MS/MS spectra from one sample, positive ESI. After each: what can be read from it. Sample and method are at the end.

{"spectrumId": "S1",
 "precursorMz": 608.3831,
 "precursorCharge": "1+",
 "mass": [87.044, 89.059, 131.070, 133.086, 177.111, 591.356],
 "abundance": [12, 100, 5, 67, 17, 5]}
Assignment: [M+NH4]+ of C26H54O14. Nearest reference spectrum HO-PEG13-OH, OCCOCCOCCOCCOCCOCCOCCOCCOCCOCCOCCOCCOCCO; the fit is partial, so an isomer is as likely. Retention 4.4 min.
Fragment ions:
- 87.044 C4H7O2+
- 89.059 C4H9O2+
- 133.086 C6H13O3+
- 177.111 C8H17O4+
- 591.356 C26H55O14+ (NH3 lost)

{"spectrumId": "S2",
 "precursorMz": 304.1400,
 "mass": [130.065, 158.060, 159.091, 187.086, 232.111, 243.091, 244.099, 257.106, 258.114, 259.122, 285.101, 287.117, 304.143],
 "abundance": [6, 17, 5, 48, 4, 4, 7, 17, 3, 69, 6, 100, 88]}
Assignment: No confident match or formula. Retention 4.6 min.

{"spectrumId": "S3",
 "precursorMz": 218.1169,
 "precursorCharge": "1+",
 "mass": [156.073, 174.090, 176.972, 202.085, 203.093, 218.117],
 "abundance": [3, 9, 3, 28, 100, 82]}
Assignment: The ion is C13H16NO2+. (p = 1.00). Retention 4.6 min.
Candidates, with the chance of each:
- 6,7-dimethoxy-1,2-dimethylisoquinolin-2-ium, COc1cc2cc[n+](C)c(C)c2cc1OC as [M]+ (9%)
- 6,7-dimethoxy-1,3-dimethylisoquinoline, COc1cc2cc(C)nc(C)c2cc1OC as [M+H]+ (7%)
- none of these (84%)
Fragment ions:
- 174.090 C11H12NO+ (C2H4O lost)
- 202.085 C12H12NO2+ (CH4 lost)
- 203.093 C12H13NO2+•
- 218.117 precursor

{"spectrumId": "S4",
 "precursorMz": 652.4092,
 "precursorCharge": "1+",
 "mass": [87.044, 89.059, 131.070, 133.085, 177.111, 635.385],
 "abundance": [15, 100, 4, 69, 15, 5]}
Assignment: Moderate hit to HO-PEG14-OH, OCCOCCOCCOCCOCCOCCOCCOCCOCCOCCOCCOCCOCCOCCO; C28H58O15 as [M+NH4]+. The formula is firmer than the structure. Retention 4.7 min.
Fragment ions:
- 87.044 C4H7O2+
- 89.059 C4H9O2+
- 131.070 C6H11O3+
- 133.085 C6H13O3+
- 177.111 C8H17O4+

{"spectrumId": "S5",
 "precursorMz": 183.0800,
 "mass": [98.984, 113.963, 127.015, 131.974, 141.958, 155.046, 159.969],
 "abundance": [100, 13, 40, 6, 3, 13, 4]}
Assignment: Not annotated. Retention 5.3 min.

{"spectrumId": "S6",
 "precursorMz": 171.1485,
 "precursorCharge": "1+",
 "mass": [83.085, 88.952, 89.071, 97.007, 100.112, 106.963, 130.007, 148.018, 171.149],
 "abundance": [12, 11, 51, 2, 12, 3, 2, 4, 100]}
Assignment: C9H19N2O+; most likely C9H18N2O as [M+H]+. No structure assigned. (p = 0.93). Retention 5.4 min.
Candidates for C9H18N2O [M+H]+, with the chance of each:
- 2-amino-N-cyclohexylpropanamide, CC(N)C(=O)NC1CCCCC1 (8%)
- 2-(methylamino)-N-(1-methylcyclopentyl)acetamide, CNCC(=O)NC1(C)CCCC1 (4%)
- 1-Cyclohexyl-3-ethylurea, CCNC(=O)NC1CCCCC1 (4%)
- none of these (84%)
Fragment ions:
- 83.085 C6H11+ (C3H8N2O lost)
- 89.071 C3H9N2O+ (C6H10 lost)
- 100.112 C6H14N+ (C3H5NO lost)
- 171.149 precursor

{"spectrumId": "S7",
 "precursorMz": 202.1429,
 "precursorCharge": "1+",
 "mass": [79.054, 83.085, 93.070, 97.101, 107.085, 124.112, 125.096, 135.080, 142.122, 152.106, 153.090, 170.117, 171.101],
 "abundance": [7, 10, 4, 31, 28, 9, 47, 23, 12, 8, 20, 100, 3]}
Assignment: The ion is C10H20NO3+. (p = 1.00). Retention 5.5 min.
Fragment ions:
- 79.054 C6H7+
- 83.085 C6H11+
- 93.070 C7H9+
- 97.101 C7H13+
- 107.085 C8H11+ (C2H9NO3 lost)
- 124.112 C8H14N+ (C2H6O3 lost)
- 125.096 C8H13O+ (C2H7NO2 lost)
- 135.080 C9H11O+ (CH9NO2 lost)
- 142.122 C8H16NO+ (C2H4O2 lost)
- 152.106 C9H14NO+ (CH6O2 lost)
- 153.090 C9H13O2+ (CH7NO lost)
- 170.117 C9H16NO2+ (CH4O lost)

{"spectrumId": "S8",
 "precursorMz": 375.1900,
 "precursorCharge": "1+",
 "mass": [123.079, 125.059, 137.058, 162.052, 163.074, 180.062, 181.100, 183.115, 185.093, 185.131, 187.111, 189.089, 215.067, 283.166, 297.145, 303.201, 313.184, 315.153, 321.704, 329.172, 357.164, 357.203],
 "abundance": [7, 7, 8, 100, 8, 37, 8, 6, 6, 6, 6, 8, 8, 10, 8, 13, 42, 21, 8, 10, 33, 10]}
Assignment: Unknown. Retention 5.7 min.

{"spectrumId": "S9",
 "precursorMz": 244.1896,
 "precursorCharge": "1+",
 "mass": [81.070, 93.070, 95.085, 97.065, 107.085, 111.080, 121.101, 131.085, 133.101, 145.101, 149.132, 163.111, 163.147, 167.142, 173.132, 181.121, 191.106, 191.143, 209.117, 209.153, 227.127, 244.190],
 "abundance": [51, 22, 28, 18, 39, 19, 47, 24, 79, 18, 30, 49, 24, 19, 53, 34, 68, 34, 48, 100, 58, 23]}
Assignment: C13H26NO3+; most likely C13H22O3 as [M+NH4]+. No structure assigned. (p = 0.91). Retention 6.2 min.
Candidates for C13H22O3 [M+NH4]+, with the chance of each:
- tridecane-2,7,12-trione, CC(=O)CCCCC(=O)CCCCC(C)=O (14%)
- none of these (86%)
Fragment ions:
- 81.070 C6H9+
- 93.070 C7H9+
- 95.085 C7H11+
- 97.065 C6H9O+
- 107.085 C8H11+
- 111.080 C7H11O+
- 121.101 C9H13+
- 131.085 C10H11+
- 133.101 C10H13+
- 145.101 C11H13+ (C2H13NO3 lost)
- 149.132 C11H17+ (C2H9NO3 lost)
- 163.111 C11H15O+ (C2H11NO2 lost)
- 163.147 C12H19+ (CH7NO3 lost)
- 167.142 C11H19O+ (C2H7NO2 lost)
- 173.132 C13H17+ (H9NO3 lost)
- 181.121 C11H17O2+ (C2H9NO lost)
- 191.143 C13H19O+ (2 H2O + NH3 lost)
- 209.153 C13H21O2+ (H2O + NH3 lost)
- 244.190 precursor

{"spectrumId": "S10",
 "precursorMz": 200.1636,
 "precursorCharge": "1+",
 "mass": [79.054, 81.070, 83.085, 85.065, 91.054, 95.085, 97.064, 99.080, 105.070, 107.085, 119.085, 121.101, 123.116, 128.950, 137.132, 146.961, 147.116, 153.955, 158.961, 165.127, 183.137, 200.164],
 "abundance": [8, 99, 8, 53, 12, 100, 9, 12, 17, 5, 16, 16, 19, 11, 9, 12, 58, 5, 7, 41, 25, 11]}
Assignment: The ion is C11H22NO2+. (p = 0.96). Retention 6.4 min.
Fragment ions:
- 79.054 C6H7+
- 81.070 C6H9+
- 83.085 C6H11+
- 85.065 C5H9O+
- 91.054 C7H7+
- 95.085 C7H11+
- 97.064 C6H9O+
- 99.080 C6H11O+
- 105.070 C8H9+ (C3H13NO2 lost)
- 107.085 C8H11+ (C3H11NO2 lost)
- 119.085 C9H11+ (C2H11NO2 lost)
- 121.101 C9H13+ (C2H9NO2 lost)
- 123.116 C9H15+ (C2H7NO2 lost)
- 137.132 C10H17+ (CH5NO2 lost)
- 147.116 C11H15+ (2 H2O + NH3 lost)
- 165.127 C11H17O+ (H2O + NH3 lost)
- 183.137 C11H19O2+ (NH3 lost)
- 200.164 precursor

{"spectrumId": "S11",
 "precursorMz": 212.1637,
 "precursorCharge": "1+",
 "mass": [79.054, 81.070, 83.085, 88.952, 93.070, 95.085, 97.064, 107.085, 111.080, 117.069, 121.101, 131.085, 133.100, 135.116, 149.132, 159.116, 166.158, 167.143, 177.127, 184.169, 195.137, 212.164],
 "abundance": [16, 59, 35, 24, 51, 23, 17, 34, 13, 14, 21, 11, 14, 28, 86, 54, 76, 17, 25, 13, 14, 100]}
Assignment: The ion is C12H22NO2+. (p = 1.00). Retention 6.6 min.
Fragment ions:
- 79.054 C6H7+
- 81.070 C6H9+
- 83.085 C6H11+
- 93.070 C7H9+
- 95.085 C7H11+
- 97.064 C6H9O+
- 107.085 C8H11+
- 111.080 C7H11O+
- 117.069 C9H9+ (C3H13NO2 lost)
- 121.101 C9H13+ (C3H9NO2 lost)
- 131.085 C10H11+ (C2H11NO2 lost)
- 133.100 C10H13+ (C2H9NO2 lost)
- 135.116 C10H15+ (C2H7NO2 lost)
- 149.132 C11H17+ (CH5NO2 lost)
- 159.116 C12H15+ (2 H2O + NH3 lost)
- 166.158 C11H20N+ (CH2O2 lost)
- 167.143 C11H19O+ (CH3NO lost)
- 177.127 C12H17O+ (H2O + NH3 lost)
- 184.169 C11H22NO+ (CO lost)
- 195.137 C12H19O2+ (NH3 lost)
- 212.164 precursor

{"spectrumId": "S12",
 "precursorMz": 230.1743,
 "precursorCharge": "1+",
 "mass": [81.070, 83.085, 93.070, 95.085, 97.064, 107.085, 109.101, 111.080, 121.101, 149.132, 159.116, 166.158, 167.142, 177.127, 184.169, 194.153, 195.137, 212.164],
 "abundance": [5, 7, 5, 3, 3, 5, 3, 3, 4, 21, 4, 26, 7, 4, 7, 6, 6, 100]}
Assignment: C12H24NO3+; most likely C12H23NO3 as [M+H]+. No structure assigned. Likely class: Fatty Acyls. (p = 0.98). Retention 6.6 min.
Candidates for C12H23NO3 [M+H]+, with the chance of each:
- 12-amino-12-oxododecanoic acid, NC(=O)CCCCCCCCCCC(=O)O (in silico) (21%)
- none of these (79%)
Fragment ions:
- 81.070 C6H9+
- 83.085 C6H11+
- 93.070 C7H9+
- 107.085 C8H11+
- 149.132 C11H17+ (CH7NO3 lost)
- 159.116 C12H15+ (H9NO3 lost)
- 166.158 C11H20N+ (CH2O2 + H2O lost)
- 167.142 C11H19O+ (CH5NO2 lost)
- 177.127 C12H17O+ (2 H2O + NH3 lost)
- 184.169 C11H22NO+ (CH2O2 lost)
- 194.153 C12H20NO+ (2 H2O lost)
- 195.137 C12H19O2+ (H2O + NH3 lost)
- 212.164 C12H22NO2+ (H2O lost)

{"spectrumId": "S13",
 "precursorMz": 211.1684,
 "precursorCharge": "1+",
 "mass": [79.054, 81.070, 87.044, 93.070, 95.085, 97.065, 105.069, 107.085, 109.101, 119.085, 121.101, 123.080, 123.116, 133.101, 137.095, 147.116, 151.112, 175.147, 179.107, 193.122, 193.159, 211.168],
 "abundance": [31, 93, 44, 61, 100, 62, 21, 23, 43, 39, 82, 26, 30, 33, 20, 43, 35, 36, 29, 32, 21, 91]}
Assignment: C13H23O2+; most likely C13H22O2 as [M+H]+. No structure assigned. (p = 0.84). Retention 6.7 min.
Fragment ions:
- 79.054 C6H7+
- 81.070 C6H9+
- 87.044 C4H7O2+
- 93.070 C7H9+
- 95.085 C7H11+
- 97.065 C6H9O+
- 105.069 C8H9+
- 107.085 C8H11+
- 109.101 C8H13+
- 121.101 C9H13+ (C4H10O2 lost)
- 123.080 C8H11O+ (C5H12O lost)
- 123.116 C9H15+ (C4H8O2 lost)
- 133.101 C10H13+ (C3H10O2 lost)
- 137.095 C9H13O+ (C4H10O lost)
- 147.116 C11H15+ (C2H8O2 lost)
- 151.112 C10H15O+ (C3H8O lost)
- 175.147 C13H19+ (2 H2O lost)
- 193.159 C13H21O+ (H2O lost)
- 211.168 precursor

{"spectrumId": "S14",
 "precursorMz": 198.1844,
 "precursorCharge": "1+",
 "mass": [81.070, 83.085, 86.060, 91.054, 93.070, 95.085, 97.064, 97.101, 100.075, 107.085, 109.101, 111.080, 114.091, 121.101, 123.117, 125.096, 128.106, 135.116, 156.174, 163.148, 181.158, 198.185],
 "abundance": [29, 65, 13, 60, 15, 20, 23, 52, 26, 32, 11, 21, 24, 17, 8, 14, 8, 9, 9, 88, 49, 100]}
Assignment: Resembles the [M+H-H2O]+ spectrum of 3-hydroxylauric acid (CCCCCCCCCC(O)CC(=O)O, m/z 199.1693); the precursor differs by +HN -O. Ion formula C12H24NO+. Suggests O replaced by NH (such as acid to amide). The formula is firmer than the structure. Retention 6.7 min.
Fragment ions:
- 81.070 C6H9+
- 83.085 C6H11+
- 86.060 C4H8NO+
- 93.070 C7H9+
- 95.085 C7H11+
- 97.064 C6H9O+
- 97.101 C7H13+
- 100.075 C5H10NO+ (C7H14 lost)
- 107.085 C8H11+ (C4H13NO lost)
- 109.101 C8H13+ (C4H11NO lost)
- 111.080 C7H11O+ (C5H13N lost)
- 114.091 C6H12NO+ (C6H12 lost)
- 121.101 C9H13+ (C3H11NO lost)
- 123.117 C9H15+ (C3H9NO lost)
- 125.096 C8H13O+ (C4H11N lost)
- 128.106 C7H14NO+ (C5H10 lost)
- 135.116 C10H15+ (C2H9NO lost)
- 163.148 C12H19+ (H2O + NH3 lost)
- 181.158 C12H21O+ (NH3 lost)
- 198.185 precursor

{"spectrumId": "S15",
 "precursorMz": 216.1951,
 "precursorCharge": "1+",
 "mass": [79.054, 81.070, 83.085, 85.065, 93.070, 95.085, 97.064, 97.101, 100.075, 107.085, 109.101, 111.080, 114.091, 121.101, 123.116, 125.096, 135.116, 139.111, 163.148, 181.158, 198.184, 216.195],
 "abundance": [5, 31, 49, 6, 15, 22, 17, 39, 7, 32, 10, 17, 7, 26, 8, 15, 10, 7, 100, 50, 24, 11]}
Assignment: The ion is C12H26NO2+. (p = 1.00). Retention 6.7 min.
Fragment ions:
- 79.054 C6H7+
- 81.070 C6H9+
- 83.085 C6H11+
- 85.065 C5H9O+
- 93.070 C7H9+
- 95.085 C7H11+
- 97.064 C6H9O+
- 97.101 C7H13+
- 100.075 C5H10NO+
- 107.085 C8H11+
- 109.101 C8H13+
- 111.080 C7H11O+
- 114.091 C6H12NO+
- 121.101 C9H13+ (C3H13NO2 lost)
- 123.116 C9H15+ (C3H11NO2 lost)
- 135.116 C10H15+ (C2H11NO2 lost)
- 139.111 C9H15O+ (C3H11NO lost)
- 163.148 C12H19+ (2 H2O + NH3 lost)
- 181.158 C12H21O+ (H2O + NH3 lost)
- 198.184 C12H24NO+ (H2O lost)
- 216.195 precursor

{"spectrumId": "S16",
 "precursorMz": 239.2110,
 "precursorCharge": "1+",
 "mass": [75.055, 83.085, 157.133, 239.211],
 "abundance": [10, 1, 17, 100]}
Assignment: C14H27N2O+; most likely C14H26N2O as [M+H]+. No structure assigned. (p = 0.96). Retention 6.8 min.
Fragment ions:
- 75.055 C2H7N2O+
- 83.085 C6H11+
- 157.133 C8H17N2O+ (C6H10 lost)
- 239.211 precursor

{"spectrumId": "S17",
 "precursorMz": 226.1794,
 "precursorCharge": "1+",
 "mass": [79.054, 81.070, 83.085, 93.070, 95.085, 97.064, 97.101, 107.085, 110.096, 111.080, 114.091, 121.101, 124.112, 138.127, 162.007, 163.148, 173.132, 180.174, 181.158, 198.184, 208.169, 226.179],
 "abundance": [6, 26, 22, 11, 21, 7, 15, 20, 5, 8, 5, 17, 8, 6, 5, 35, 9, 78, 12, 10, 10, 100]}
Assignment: Level 3: related to the [M+H-H2O]+ ion of Brassylic acid, O=C(O)CCCCCCCCCCCC(=O)O, with +HN -O (-0.9840 Da). That gives C13H24NO2+. Reads as O replaced by NH (such as acid to amide). Treat the relationship as a lead only. Retention 7.3 min.
Fragment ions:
- 79.054 C6H7+
- 81.070 C6H9+
- 83.085 C6H11+
- 93.070 C7H9+
- 95.085 C7H11+
- 97.064 C6H9O+
- 97.101 C7H13+
- 107.085 C8H11+
- 110.096 C7H12N+
- 111.080 C7H11O+
- 114.091 C6H12NO+
- 121.101 C9H13+
- 124.112 C8H14N+
- 138.127 C9H16N+ (C4H8O2 lost)
- 163.148 C12H19+ (CH5NO2 lost)
- 173.132 C13H17+ (2 H2O + NH3 lost)
- 180.174 C12H22N+ (CH2O2 lost)
- 181.158 C12H21O+ (CH3NO lost)
- 208.169 C13H22NO+ (H2O lost)
- 226.179 precursor

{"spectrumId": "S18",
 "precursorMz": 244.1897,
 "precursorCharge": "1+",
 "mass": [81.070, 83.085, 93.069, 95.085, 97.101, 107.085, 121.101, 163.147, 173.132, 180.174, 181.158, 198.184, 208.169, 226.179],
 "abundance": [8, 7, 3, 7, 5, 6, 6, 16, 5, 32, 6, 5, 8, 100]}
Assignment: C13H26NO3+; most likely C13H25NO3 as [M+H]+. No structure assigned. (p = 0.99). Retention 7.3 min.
Candidates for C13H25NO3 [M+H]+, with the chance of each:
- 13-amino-13-oxotridecanoic acid, NC(=O)CCCCCCCCCCCC(=O)O (in silico) (21%)
- none of these (79%)
Fragment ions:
- 81.070 C6H9+
- 83.085 C6H11+
- 95.085 C7H11+
- 97.101 C7H13+
- 107.085 C8H11+
- 121.101 C9H13+
- 163.147 C12H19+ (CH7NO3 lost)
- 173.132 C13H17+ (H9NO3 lost)
- 180.174 C12H22N+ (CH2O2 + H2O lost)
- 181.158 C12H21O+ (CH5NO2 lost)
- 198.184 C12H24NO+ (CH2O2 lost)
- 208.169 C13H22NO+ (2 H2O lost)
- 226.179 C13H24NO2+ (H2O lost)

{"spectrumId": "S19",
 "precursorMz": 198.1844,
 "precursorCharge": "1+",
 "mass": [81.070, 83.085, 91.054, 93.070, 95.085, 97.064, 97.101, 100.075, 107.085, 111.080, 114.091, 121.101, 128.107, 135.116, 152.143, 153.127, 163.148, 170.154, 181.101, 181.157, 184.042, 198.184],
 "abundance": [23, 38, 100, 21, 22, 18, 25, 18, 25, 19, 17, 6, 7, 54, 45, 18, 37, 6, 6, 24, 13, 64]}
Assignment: The ion is C12H24NO+. (p = 0.99). Retention 7.4 min.
Fragment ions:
- 81.070 C6H9+
- 83.085 C6H11+
- 91.054 C7H7+
- 93.070 C7H9+
- 95.085 C7H11+
- 97.064 C6H9O+
- 97.101 C7H13+
- 100.075 C5H10NO+ (C7H14 lost)
- 107.085 C8H11+ (C4H13NO lost)
- 111.080 C7H11O+ (C5H13N lost)
- 114.091 C6H12NO+ (C6H12 lost)
- 121.101 C9H13+ (C3H11NO lost)
- 128.107 C7H14NO+ (C5H10 lost)
- 135.116 C10H15+ (C2H9NO lost)
- 152.143 C10H18N+ (C2H6O lost)
- 153.127 C10H17O+ (C2H7N lost)
- 163.148 C12H19+ (H2O + NH3 lost)
- 170.154 C10H20NO+ (C2H4 lost)
- 181.157 C12H21O+ (NH3 lost)
- 198.184 precursor

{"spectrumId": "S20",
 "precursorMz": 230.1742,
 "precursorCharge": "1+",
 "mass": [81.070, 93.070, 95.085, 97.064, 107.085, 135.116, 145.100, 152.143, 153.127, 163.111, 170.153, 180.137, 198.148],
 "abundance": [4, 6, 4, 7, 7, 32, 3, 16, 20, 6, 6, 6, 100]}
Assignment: The ion is C12H24NO3+. Likely class: Fatty Acyls. (p = 1.00). Retention 7.4 min.
Fragment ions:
- 93.070 C7H9+
- 95.085 C7H11+
- 97.064 C6H9O+
- 107.085 C8H11+
- 135.116 C10H15+ (C2H9NO3 lost)
- 152.143 C10H18N+ (C2H6O3 lost)
- 153.127 C10H17O+ (C2H7NO2 lost)
- 163.111 C11H15O+ (CH9NO2 lost)
- 170.153 C10H20NO+ (C2H4O2 lost)
- 180.137 C11H18NO+ (CH6O2 lost)
- 198.148 C11H20NO2+ (CH4O lost)

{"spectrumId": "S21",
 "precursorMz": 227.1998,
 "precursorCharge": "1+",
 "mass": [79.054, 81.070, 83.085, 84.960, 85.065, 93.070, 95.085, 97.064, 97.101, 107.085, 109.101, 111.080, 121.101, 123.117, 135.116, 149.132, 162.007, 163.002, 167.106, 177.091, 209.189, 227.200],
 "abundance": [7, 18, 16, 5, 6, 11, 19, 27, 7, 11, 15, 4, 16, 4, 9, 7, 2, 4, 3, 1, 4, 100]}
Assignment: The ion is C14H27O2+. (p = 1.00). Retention 7.4 min.
Fragment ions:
- 79.054 C6H7+
- 81.070 C6H9+
- 83.085 C6H11+
- 85.065 C5H9O+
- 93.070 C7H9+
- 95.085 C7H11+
- 97.064 C6H9O+
- 97.101 C7H13+
- 107.085 C8H11+
- 109.101 C8H13+
- 111.080 C7H11O+
- 121.101 C9H13+
- 123.117 C9H15+
- 149.132 C11H17+ (C3H10O2 lost)
- 209.189 C14H25O+ (H2O lost)
- 227.200 precursor

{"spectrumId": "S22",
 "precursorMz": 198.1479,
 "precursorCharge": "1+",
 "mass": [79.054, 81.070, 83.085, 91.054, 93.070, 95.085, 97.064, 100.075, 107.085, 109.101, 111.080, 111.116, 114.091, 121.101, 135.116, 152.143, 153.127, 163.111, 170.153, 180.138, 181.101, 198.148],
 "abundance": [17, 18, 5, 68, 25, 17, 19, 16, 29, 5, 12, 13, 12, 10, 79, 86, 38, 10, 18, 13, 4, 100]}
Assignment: The ion is C11H20NO2+. (p = 1.00). Retention 7.4 min.
Fragment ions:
- 79.054 C6H7+
- 81.070 C6H9+
- 83.085 C6H11+
- 91.054 C7H7+
- 93.070 C7H9+
- 95.085 C7H11+
- 97.064 C6H9O+
- 100.075 C5H10NO+ (C6H10O lost)
- 107.085 C8H11+ (C3H9NO2 lost)
- 109.101 C8H13+ (C3H7NO2 lost)
- 111.080 C7H11O+ (C4H9NO lost)
- 111.116 C8H15+ (C3H5NO2 lost)
- 114.091 C6H12NO+ (C5H8O lost)
- 121.101 C9H13+ (C2H7NO2 lost)
- 135.116 C10H15+ (CH5NO2 lost)
- 152.143 C10H18N+ (CH2O2 lost)
- 153.127 C10H17O+ (CH3NO lost)
- 163.111 C11H15O+ (H2O + NH3 lost)
- 170.153 C10H20NO+ (CO lost)
- 180.138 C11H18NO+ (H2O lost)
- 198.148 precursor

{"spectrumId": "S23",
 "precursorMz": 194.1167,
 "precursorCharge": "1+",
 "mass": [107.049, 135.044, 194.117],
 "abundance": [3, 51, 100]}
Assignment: The ion is C11H16NO2+. (p = 0.99). Retention 7.4 min.
Fragment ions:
- 107.049 C7H7O+ (C4H9NO lost)
- 135.044 C8H7O2+ (C3H9N lost)
- 194.117 precursor

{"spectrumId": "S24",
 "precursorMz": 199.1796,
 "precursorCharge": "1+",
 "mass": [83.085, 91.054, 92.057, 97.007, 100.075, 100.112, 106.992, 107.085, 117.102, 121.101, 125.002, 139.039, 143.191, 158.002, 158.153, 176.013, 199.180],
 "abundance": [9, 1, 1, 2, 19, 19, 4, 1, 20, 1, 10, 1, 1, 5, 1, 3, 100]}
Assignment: C11H23N2O+; most likely C11H22N2O as [M+H]+. No structure assigned. (p = 0.92). Retention 7.5 min.
Fragment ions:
- 83.085 C6H11+
- 100.075 C5H10NO+ (C6H13N lost)
- 100.112 C6H14N+ (C5H9NO lost)
- 117.102 C5H13N2O+ (C6H10 lost)
- 121.101 C9H13+ (C2H10N2O lost)
- 158.153 C9H20NO+ (C2H3N lost)
- 199.180 precursor

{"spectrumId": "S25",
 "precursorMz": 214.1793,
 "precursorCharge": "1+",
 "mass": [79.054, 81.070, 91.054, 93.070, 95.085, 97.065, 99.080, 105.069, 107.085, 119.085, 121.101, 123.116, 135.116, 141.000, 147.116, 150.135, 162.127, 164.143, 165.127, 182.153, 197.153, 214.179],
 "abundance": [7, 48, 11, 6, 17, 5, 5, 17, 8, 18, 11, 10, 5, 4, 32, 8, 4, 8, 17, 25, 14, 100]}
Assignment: The ion is C12H24NO2+. (p = 1.00). Retention 7.6 min.
Fragment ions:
- 79.054 C6H7+
- 81.070 C6H9+
- 91.054 C7H7+
- 93.070 C7H9+
- 95.085 C7H11+
- 97.065 C6H9O+
- 99.080 C6H11O+
- 105.069 C8H9+
- 107.085 C8H11+
- 119.085 C9H11+ (C3H13NO2 lost)
- 121.101 C9H13+ (C3H11NO2 lost)
- 123.116 C9H15+ (C3H9NO2 lost)
- 135.116 C10H15+ (C2H9NO2 lost)
- 147.116 C11H15+ (CH9NO2 lost)
- 162.127 C11H16N+ (CH8O2 lost)
- 164.143 C11H18N+ (CH6O2 lost)
- 165.127 C11H17O+ (CH7NO lost)
- 182.153 C11H20NO+ (CH4O lost)
- 197.153 C12H21O2+ (NH3 lost)
- 214.179 precursor

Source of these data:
Source given for the study: environmental samples
Instrument: Q Exactive
Study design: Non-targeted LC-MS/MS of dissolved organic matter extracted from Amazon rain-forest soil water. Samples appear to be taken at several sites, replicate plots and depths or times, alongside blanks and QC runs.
Extract: solid phase extraction (PPL), methanol
Setting: Amazon rain-forest soil
Method: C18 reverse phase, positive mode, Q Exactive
Material: soil dissolved organic matter
Data set: Soil DOM
